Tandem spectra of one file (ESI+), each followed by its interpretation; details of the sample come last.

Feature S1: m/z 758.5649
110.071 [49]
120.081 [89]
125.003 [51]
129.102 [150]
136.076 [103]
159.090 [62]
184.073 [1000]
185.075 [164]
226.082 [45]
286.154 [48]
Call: Fragments are those of a phosphatidylcholine. Mass fits PC 34:2, C42H80NO8P, as [M+H]+. tR 2.1 min.
Peaks:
  286.154: C14H25NO3P+
  226.082: C7H17NO5P+
  184.073: C5H15NO4P+
  136.076: C8H10NO+

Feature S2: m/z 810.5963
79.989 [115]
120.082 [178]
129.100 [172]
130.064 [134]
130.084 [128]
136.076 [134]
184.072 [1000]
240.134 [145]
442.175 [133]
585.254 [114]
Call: phosphatidylcholine; PC 38:4; C46H84NO8P; [M+H]+. tR 2.2 min.
Peaks:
  240.134: C9H23NO4P+
  184.072: C5H15NO4P+
  136.076: C8H10NO+
  130.064: C9H8N+

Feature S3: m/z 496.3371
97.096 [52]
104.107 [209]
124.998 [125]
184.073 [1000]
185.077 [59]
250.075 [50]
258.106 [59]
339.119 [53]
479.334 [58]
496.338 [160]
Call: LPC 16:0, C24H50NO7P, [M+H]+; lysophosphatidylcholine by its class-specific fragments. tR 2.3 min.
Peaks:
  496.338: C24H51NO7P+ (precursor)
  184.073: C5H15NO4P+
  104.107: C5H14NO+

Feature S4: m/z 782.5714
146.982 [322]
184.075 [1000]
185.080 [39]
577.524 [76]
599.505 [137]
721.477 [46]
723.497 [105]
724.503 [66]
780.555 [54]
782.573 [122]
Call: The ion is C42H82NNaO8P+. Class: Glycerophospholipids. (p = 0.97). tR 3.0 min.
Peaks:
  782.573: C42H82NNaO8P+ (precursor)
  723.497: C39H73NaO8P+ loss of C3H9N
  599.505: C39H67O4+
  184.075: C12H10NO+

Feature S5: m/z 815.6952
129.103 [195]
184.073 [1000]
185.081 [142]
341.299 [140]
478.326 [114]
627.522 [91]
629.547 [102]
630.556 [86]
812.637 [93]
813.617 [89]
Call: Fragments are those of a sphingomyelin. Mass fits SM 42:1;O2, C47H95N2O6P, as [M+H]+. tR 3.4 min.
Peaks:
  630.556: C37H77NO4P+
  627.522: C36H72N2O4P+
  478.326: C24H49NO6P+
  184.073: C5H15NO4P+

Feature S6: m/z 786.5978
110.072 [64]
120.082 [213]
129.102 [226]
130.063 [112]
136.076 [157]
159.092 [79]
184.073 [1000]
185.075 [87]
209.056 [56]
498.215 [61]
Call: [M+H]+ of PC 36:2, C44H84NO8P (rule-based lipid annotation). Only the total of carbons and double bonds is known. tR 6.1 min.
Peaks:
  209.056: C7H14O5P+
  184.073: C5H15NO4P+
  136.076: C8H10NO+

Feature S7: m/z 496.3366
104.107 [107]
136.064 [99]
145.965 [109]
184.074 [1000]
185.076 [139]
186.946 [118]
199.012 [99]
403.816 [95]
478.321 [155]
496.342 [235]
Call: Fragments are those of a lysophosphatidylcholine. Mass fits LPC 16:0, C24H50NO7P, as [M+H]+. The spectrum gives chain length, not branching or attachment site. tR 6.3 min.
Peaks:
  496.342: C24H51NO7P+ (precursor)
  145.965: C3HNO4P+
  104.107: C5H14NO+

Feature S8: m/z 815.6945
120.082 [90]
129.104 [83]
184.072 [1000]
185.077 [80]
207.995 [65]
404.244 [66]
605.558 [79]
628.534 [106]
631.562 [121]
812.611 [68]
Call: Lipid: SM 42:1;O2 (C47H95N2O6P, [M+H]+). tR 7.5 min.
Peaks:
  184.072: C5H15NO4P+

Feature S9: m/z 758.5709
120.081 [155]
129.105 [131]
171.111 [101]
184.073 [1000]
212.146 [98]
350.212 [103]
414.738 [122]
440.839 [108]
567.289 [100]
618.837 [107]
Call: phosphatidylcholine; PC 34:2; C42H80NO8P; [M+H]+. tR 7.5 min.
Peaks:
  350.212: C23H28NO2+
  184.073: C5H15NO4P+

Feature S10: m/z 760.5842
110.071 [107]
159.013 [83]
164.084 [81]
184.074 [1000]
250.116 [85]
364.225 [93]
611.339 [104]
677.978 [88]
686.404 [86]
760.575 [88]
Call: PC 34:1, C42H82NO8P, [M+H]+; phosphatidylcholine by its class-specific fragments. Only the total of carbons and double bonds is known. tR 7.6 min.

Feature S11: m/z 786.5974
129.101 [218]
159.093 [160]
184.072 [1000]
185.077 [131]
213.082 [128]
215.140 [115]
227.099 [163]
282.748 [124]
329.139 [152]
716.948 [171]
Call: phosphatidylcholine; PC 36:2; C44H84NO8P; [M+H]+. tR 10.2 min.
Peaks:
  329.139: C19H21O5+
  184.072: C5H15NO4P+

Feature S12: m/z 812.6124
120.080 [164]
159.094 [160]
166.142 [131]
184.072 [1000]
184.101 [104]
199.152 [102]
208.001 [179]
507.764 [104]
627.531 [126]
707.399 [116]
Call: Level 3: PC 38:3 | C46H86NO8P | [M+H]+. tR 10.3 min.
Peaks:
  627.531: C41H71O4+
  184.072: C5H15NO4P+

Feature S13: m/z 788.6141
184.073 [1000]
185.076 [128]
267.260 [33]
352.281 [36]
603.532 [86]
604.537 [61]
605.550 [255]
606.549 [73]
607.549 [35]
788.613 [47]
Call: Level 3: PC 36:1 | C44H86NO8P | [M+H]+. Sum composition; the individual chains are not resolved. tR 11.4 min.
Peaks:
  788.613: C44H87NO8P+ (precursor)
  605.550: C39H73O4+
  604.537: C35H75NO4P+
  603.532: C39H71O4+
  184.073: C5H15NO4P+

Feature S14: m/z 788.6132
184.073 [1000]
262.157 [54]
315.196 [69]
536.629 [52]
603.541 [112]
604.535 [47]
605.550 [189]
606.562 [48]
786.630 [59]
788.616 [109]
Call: Fragments are those of a phosphatidylcholine. Mass fits PC 36:1, C44H86NO8P, as [M+H]+. tR 14.4 min.
Peaks:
  788.616: C44H87NO8P+ (precursor)
  605.550: C39H73O4+
  315.196: C20H27O3+
  184.073: C5H15NO4P+

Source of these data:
Acquired on: maXis
Study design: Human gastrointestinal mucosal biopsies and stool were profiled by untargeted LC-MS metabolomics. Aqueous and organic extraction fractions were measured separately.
Run type: blank
Method: aqueous extract, maXis
Study: Human dataset
